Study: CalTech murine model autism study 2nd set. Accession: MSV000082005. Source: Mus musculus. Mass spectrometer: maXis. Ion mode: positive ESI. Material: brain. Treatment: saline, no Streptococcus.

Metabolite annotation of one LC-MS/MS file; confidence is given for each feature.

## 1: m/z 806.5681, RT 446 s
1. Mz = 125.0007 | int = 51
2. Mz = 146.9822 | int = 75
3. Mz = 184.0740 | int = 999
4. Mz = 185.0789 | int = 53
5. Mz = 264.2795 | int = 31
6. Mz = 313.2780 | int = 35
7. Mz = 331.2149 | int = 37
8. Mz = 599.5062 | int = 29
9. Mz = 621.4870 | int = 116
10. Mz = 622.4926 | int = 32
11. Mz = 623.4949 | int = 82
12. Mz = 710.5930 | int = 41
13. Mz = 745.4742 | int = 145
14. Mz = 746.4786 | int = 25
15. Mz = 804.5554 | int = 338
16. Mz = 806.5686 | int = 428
C46H81NO8P+; most likely C46H80NO8P as [M+H]+. No structure assigned. Likely class: Glycerophospholipids. (p = 0.92).
Peak formulas, by exact mass: 125.0007 = C2H6O4P+; 184.0740 = C5H15NO4P+; 806.5686 = C46H81NO8P+ (precursor)

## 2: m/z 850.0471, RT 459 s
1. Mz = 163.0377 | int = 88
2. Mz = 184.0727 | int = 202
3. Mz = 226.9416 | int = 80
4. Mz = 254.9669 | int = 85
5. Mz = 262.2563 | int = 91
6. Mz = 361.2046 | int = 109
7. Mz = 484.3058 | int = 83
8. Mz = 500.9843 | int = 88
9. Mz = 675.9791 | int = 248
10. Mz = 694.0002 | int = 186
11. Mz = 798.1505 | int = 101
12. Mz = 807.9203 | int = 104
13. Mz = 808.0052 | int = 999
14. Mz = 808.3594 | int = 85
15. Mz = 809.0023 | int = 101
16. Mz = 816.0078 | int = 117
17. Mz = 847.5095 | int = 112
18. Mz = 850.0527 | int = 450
No confident match or formula.

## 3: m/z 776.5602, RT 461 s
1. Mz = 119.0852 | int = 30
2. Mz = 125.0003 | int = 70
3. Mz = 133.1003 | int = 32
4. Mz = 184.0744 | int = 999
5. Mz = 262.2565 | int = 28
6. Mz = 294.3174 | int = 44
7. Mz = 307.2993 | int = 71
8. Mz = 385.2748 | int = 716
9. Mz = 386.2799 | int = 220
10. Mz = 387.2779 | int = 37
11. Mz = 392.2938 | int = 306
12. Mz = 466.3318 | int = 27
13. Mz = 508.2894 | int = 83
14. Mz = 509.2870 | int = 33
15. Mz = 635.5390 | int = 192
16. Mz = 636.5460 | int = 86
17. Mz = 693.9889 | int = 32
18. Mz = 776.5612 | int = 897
Ion formula C45H79NO7P+; adduct and structure open. Likely class: Glycerophospholipids. (p = 1.00).
Peak formulas, by exact mass: 125.0003 = C2H6O4P+; 184.0744 = C5H15NO4P+; 294.3174 = C20H40N+; 307.2993 = C21H39O+; 385.2748 = C25H37O3+; 776.5612 = C45H79NO7P+ (precursor)

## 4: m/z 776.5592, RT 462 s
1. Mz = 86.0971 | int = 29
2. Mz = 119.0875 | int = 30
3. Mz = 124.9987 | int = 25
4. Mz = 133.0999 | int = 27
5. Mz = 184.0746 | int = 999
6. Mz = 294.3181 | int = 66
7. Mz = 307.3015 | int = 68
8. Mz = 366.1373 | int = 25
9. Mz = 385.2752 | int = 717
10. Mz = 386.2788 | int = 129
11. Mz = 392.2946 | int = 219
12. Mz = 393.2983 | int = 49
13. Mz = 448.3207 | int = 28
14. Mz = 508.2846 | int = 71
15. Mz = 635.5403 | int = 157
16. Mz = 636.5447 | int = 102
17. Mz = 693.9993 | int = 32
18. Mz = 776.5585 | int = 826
Ion formula C45H79NO7P+; adduct and structure open. Likely class: Glycerophospholipids. (p = 1.00).
Peak formulas, by exact mass: 184.0746 = C5H15NO4P+; 307.3015 = C21H39O+; 385.2752 = C25H37O3+; 508.2846 = C27H43NO6P+; 635.5403 = C43H71O3+; 776.5585 = C45H79NO7P+ (precursor)

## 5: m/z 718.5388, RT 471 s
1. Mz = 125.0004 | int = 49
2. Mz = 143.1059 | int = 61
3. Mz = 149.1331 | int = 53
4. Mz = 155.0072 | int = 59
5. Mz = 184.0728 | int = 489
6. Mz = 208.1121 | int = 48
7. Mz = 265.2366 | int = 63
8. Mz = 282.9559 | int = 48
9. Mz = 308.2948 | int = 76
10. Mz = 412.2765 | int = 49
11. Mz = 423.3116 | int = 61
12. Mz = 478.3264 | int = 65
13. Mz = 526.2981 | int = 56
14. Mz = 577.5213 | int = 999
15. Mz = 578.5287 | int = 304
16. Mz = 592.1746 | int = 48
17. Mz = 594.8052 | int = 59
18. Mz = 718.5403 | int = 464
Ion formula C39H77NO8P+; adduct and structure open. Likely class: Glycerophospholipids. (p = 1.00).
Peak formulas, by exact mass: 125.0004 = C2H6O4P+; 149.1331 = C11H17+; 184.0728 = C5H15NO4P+; 208.1121 = C15H14N+; 308.2948 = C20H38NO+; 423.3116 = C25H43O5+; 577.5213 = C37H69O4+; 578.5287 = C33H73NO4P+; 718.5403 = C39H77NO8P+ (precursor)

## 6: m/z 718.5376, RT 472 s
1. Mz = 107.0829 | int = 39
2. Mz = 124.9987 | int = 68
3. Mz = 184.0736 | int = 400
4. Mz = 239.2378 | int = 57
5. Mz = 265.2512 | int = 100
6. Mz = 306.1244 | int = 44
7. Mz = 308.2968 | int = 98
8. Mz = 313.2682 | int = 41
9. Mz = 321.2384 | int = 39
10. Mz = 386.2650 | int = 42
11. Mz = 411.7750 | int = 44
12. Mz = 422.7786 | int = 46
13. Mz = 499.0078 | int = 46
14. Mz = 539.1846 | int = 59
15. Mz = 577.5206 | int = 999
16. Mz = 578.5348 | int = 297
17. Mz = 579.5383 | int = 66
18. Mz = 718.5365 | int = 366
Ion formula C39H77NO8P+; adduct and structure open. Likely class: Glycerophospholipids. (p = 1.00).
Peak formulas, by exact mass: 184.0736 = C5H15NO4P+; 239.2378 = C16H31O+; 308.2968 = C20H38NO+; 577.5206 = C37H69O4+; 718.5365 = C39H77NO8P+ (precursor)

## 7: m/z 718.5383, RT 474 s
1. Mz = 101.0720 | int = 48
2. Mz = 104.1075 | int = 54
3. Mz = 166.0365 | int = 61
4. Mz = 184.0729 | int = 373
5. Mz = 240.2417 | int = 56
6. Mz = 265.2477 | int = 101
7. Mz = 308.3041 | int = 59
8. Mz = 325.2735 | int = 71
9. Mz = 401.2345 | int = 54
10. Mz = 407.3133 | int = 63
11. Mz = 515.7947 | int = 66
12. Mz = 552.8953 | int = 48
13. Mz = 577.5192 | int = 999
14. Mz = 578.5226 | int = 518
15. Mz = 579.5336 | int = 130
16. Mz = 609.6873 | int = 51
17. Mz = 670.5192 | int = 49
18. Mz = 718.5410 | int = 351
Ion formula C39H77NO8P+; adduct and structure open. Likely class: Glycerophospholipids. (p = 1.00).
Peak formulas, by exact mass: 104.1075 = C5H14NO+; 184.0729 = C5H15NO4P+; 325.2735 = C20H37O3+; 577.5192 = C37H69O4+; 579.5336 = C37H71O4+; 670.5192 = C38H73NO6P+ (CH4O2 lost); 718.5410 = C39H77NO8P+ (precursor)

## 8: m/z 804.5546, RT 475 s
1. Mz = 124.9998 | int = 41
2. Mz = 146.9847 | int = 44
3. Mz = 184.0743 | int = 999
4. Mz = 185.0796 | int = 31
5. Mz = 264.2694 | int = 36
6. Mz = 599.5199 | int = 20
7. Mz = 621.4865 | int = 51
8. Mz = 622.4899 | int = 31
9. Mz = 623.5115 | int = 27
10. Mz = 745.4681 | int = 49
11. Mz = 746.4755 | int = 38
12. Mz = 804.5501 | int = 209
Lipid PC 38:7 (C46H78NO8P, [M+H]+); chains and positions are not fixed. (p = 0.91).
Peak formulas, by exact mass: 124.9998 = C2H6O4P+; 146.9847 = C4H4O4P+; 184.0743 = C5H15NO4P+; 804.5501 = C46H79NO8P+ (precursor)

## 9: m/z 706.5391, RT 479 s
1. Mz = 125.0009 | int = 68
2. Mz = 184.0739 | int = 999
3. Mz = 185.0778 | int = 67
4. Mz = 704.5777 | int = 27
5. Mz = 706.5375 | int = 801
Lipid: PC 30:0 (C38H76NO8P, [M+H]+). Only the total of carbons and double bonds is known.
Peak formulas, by exact mass: 125.0009 = C2H6O4P+; 184.0739 = C5H15NO4P+; 706.5375 = C38H77NO8P+ (precursor)

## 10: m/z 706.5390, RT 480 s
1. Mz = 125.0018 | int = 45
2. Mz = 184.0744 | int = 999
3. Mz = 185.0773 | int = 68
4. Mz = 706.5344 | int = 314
PC 30:0, C38H76NO8P, [M+H]+; phosphatidylcholine by its class-specific fragments.
Peak formulas, by exact mass: 184.0744 = C5H15NO4P+; 706.5344 = C38H77NO8P+ (precursor)

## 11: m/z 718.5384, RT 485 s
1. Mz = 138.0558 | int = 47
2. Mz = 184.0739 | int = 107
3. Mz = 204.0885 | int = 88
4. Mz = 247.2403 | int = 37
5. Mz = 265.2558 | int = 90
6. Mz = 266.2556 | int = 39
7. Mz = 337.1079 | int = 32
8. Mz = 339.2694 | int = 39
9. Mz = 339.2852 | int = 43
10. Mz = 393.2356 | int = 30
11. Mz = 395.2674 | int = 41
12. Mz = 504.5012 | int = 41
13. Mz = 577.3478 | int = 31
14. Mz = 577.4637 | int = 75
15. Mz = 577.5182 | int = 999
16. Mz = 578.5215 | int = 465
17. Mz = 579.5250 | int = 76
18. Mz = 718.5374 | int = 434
Ion formula C39H77NO8P+; adduct and structure open. Likely class: Glycerophospholipids. (p = 1.00).
Peak formulas, by exact mass: 138.0558 = C7H8NO2+; 184.0739 = C5H15NO4P+; 577.5182 = C37H69O4+; 718.5374 = C39H77NO8P+ (precursor)

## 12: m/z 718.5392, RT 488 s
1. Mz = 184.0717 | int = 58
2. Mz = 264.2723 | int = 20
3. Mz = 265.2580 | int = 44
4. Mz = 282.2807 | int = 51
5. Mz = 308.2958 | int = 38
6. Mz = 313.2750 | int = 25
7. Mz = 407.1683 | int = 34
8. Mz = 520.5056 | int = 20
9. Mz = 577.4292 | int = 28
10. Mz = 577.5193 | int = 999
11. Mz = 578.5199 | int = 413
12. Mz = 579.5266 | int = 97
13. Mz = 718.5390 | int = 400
Ion formula C39H77NO8P+; adduct and structure open. Likely class: Glycerophospholipids. (p = 1.00).
Peak formulas, by exact mass: 282.2807 = C18H36NO+; 577.5193 = C37H69O4+; 718.5390 = C39H77NO8P+ (precursor)

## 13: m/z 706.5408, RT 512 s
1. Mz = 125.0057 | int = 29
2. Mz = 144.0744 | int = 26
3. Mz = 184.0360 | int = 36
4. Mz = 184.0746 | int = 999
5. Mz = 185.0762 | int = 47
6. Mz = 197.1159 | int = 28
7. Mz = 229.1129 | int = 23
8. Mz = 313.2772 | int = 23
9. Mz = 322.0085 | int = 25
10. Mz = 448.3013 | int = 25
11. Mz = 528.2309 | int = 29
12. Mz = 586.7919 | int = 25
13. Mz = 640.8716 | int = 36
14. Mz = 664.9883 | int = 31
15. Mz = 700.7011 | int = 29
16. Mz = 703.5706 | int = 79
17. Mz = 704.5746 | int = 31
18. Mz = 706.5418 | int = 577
Level 3: PC 30:0 | C38H76NO8P | [M+H]+.
Peak formulas, by exact mass: 184.0746 = C5H15NO4P+; 706.5418 = C38H77NO8P+ (precursor)

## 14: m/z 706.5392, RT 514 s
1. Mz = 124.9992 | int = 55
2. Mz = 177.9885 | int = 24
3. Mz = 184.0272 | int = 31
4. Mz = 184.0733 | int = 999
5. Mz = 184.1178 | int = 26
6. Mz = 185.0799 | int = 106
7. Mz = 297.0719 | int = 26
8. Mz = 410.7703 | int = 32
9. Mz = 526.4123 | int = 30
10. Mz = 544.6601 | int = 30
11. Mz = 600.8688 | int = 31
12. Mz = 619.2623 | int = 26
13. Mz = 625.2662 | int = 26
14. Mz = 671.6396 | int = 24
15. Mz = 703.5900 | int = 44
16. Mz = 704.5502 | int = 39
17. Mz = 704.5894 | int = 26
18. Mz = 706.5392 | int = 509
[M+H]+ of PC 30:0, C38H76NO8P (rule-based lipid annotation).
Peak formulas, by exact mass: 124.9992 = C2H6O4P+; 184.0733 = C5H15NO4P+; 706.5392 = C38H77NO8P+ (precursor)

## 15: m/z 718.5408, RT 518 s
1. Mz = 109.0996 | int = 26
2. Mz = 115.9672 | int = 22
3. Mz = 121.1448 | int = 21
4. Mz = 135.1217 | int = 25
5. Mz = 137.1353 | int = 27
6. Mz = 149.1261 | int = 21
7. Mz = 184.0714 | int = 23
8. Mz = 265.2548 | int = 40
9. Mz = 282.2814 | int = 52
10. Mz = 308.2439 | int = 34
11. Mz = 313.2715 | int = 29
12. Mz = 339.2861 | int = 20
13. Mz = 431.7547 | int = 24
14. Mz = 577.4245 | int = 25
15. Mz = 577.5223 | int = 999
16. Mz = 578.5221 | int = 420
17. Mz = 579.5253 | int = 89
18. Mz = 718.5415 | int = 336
[M+H]+ of PE 34:1, C39H76NO8P (rule-based lipid annotation).
Peak formulas, by exact mass: 577.5223 = C37H69O4+; 718.5415 = C39H77NO8P+ (precursor)

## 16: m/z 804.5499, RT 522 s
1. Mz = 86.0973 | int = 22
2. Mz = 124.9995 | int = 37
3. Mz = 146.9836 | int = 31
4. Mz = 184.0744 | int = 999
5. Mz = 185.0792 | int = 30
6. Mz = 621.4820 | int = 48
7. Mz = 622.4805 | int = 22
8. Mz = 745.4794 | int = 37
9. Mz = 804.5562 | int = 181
Lipid PC 38:7 (C46H78NO8P, [M+H]+); chains and positions are not fixed. (p = 0.94).
Peak formulas, by exact mass: 184.0744 = C5H15NO4P+; 804.5562 = C46H79NO8P+ (precursor)

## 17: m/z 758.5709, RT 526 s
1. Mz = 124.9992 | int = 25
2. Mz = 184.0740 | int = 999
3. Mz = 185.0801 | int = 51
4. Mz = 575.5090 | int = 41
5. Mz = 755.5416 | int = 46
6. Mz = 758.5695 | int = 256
PC 34:2, C42H80NO8P, [M+H]+; phosphatidylcholine by its class-specific fragments.
Peak formulas, by exact mass: 184.0740 = C5H15NO4P+; 758.5695 = C42H81NO8P+ (precursor)

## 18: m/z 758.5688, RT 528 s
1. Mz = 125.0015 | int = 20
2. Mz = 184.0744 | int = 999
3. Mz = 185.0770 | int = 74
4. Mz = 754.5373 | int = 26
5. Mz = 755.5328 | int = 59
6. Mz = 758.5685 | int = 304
PC 34:2, C42H80NO8P, [M+H]+; phosphatidylcholine by its class-specific fragments.
Peak formulas, by exact mass: 184.0744 = C5H15NO4P+; 758.5685 = C42H81NO8P+ (precursor)

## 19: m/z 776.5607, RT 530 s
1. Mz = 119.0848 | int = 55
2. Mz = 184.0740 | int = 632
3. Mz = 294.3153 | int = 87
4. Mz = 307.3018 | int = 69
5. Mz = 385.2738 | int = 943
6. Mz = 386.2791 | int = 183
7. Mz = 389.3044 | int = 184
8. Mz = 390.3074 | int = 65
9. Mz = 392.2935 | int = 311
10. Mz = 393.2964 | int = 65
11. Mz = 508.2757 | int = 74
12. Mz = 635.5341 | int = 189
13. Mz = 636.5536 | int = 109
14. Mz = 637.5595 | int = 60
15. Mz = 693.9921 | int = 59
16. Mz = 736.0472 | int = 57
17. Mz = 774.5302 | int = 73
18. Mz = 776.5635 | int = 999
Ion formula C45H79NO7P+; adduct and structure open. Likely class: Glycerophospholipids. (p = 1.00).
Peak formulas, by exact mass: 119.0848 = C9H11+; 184.0740 = C5H15NO4P+; 294.3153 = C20H40N+; 389.3044 = C25H41O3+; 392.2935 = C20H43NO4P+; 637.5595 = C43H73O3+; 776.5635 = C45H79NO7P+ (precursor)

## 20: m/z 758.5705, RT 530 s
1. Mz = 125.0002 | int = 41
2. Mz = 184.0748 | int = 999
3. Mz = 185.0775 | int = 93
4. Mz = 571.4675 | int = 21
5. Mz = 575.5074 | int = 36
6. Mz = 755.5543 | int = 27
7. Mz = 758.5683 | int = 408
phosphatidylcholine; PC 34:2; C42H80NO8P; [M+H]+.
Peak formulas, by exact mass: 125.0002 = C2H6O4P+; 758.5683 = C42H81NO8P+ (precursor)

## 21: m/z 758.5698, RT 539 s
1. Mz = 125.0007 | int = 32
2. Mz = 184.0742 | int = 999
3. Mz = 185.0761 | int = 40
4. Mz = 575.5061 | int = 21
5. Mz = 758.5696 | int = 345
phosphatidylcholine; PC 34:2; C42H80NO8P; [M+H]+.
Peak formulas, by exact mass: 184.0742 = C5H15NO4P+; 758.5696 = C42H81NO8P+ (precursor)

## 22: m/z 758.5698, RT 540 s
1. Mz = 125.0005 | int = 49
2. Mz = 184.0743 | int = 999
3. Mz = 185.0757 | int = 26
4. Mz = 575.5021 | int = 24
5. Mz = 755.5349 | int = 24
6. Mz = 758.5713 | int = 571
Level 3: PC 34:2 | C42H80NO8P | [M+H]+.
Peak formulas, by exact mass: 125.0005 = C2H6O4P+; 184.0743 = C5H15NO4P+; 758.5713 = C42H81NO8P+ (precursor)

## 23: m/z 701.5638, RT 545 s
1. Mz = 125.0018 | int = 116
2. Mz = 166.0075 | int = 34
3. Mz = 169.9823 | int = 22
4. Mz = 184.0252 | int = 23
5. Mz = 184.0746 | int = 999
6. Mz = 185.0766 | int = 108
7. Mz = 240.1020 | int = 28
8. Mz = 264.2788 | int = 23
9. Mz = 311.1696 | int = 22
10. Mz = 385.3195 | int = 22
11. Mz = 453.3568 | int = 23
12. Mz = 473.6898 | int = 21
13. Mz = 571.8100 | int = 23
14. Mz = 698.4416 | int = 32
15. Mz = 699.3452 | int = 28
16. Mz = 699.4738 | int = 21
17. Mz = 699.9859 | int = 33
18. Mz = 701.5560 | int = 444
Level 3: SM 34:2;O2 | C39H77N2O6P | [M+H]+.
Peak formulas, by exact mass: 184.0746 = C5H15NO4P+; 701.5560 = C39H78N2O6P+ (precursor)

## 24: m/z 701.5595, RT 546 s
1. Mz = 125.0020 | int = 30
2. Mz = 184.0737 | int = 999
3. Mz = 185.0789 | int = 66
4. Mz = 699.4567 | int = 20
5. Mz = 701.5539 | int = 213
Level 3: SM 34:2;O2 | C39H77N2O6P | [M+H]+.
Peak formulas, by exact mass: 184.0737 = C5H15NO4P+; 701.5539 = C39H78N2O6P+ (precursor)

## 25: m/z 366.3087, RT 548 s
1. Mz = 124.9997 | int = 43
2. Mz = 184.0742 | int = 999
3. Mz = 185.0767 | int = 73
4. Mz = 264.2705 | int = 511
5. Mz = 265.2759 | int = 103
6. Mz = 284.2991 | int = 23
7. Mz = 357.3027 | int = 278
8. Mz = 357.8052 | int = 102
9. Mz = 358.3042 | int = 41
Unknown.

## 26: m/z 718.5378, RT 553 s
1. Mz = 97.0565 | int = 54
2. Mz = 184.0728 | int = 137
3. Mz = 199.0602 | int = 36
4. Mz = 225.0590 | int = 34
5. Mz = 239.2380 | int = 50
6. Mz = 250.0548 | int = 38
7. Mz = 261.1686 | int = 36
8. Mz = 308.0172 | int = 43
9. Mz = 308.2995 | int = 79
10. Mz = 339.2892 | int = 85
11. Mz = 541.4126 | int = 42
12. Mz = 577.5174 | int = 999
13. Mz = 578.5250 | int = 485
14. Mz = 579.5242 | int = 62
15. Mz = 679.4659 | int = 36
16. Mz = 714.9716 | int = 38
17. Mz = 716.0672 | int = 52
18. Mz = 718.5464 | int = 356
Ion formula C39H77NO8P+; adduct and structure open. Likely class: Glycerophospholipids. (p = 1.00).
Peak formulas, by exact mass: 184.0728 = C5H15NO4P+; 239.2380 = C16H31O+; 339.2892 = C21H39O3+; 577.5174 = C37H69O4+; 718.5464 = C39H77NO8P+ (precursor)

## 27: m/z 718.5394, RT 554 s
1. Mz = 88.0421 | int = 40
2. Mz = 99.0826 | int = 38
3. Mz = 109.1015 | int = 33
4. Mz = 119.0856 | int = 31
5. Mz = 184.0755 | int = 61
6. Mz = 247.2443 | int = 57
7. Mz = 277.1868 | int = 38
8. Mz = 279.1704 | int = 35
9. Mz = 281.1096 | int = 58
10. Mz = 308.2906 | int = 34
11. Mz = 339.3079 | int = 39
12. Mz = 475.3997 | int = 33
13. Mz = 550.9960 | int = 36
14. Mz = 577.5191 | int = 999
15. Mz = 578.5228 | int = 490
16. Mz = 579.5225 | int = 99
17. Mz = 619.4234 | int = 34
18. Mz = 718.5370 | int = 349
Ion formula C39H77NO8P+; adduct and structure open. Likely class: Glycerophospholipids. (p = 1.00).
Peak formulas, by exact mass: 184.0755 = C12H10NO+; 577.5191 = C37H69O4+; 718.5370 = C39H77NO8P+ (precursor)

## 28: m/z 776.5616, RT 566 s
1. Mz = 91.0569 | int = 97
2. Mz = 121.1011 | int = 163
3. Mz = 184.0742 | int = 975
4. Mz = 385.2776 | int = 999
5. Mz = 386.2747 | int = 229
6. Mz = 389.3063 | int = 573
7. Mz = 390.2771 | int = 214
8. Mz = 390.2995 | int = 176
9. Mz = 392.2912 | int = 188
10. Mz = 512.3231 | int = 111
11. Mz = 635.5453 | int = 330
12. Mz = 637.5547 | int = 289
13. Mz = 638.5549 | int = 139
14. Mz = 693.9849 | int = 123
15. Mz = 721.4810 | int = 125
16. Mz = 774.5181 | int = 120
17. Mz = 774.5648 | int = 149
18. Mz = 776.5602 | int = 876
Ion formula C45H79NO7P+; adduct and structure open. Likely class: Glycerophospholipids. (p = 0.97).
Peak formulas, by exact mass: 121.1011 = C9H13+; 184.0742 = C5H15NO4P+; 385.2776 = C28H35N+•; 389.3063 = C25H41O3+; 390.2771 = C20H41NO4P+; 390.2995 = C24H40NO3+; 392.2912 = C24H40O4+•; 637.5547 = C43H73O3+; 776.5602 = C45H79NO7P+ (precursor)

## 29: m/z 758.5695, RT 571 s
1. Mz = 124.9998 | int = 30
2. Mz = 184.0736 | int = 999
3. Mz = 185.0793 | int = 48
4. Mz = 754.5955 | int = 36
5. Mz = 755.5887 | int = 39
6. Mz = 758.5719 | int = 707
[M+H]+ of PC 34:2, C42H80NO8P (rule-based lipid annotation).
Peak formulas, by exact mass: 184.0736 = C5H15NO4P+; 758.5719 = C42H81NO8P+ (precursor)
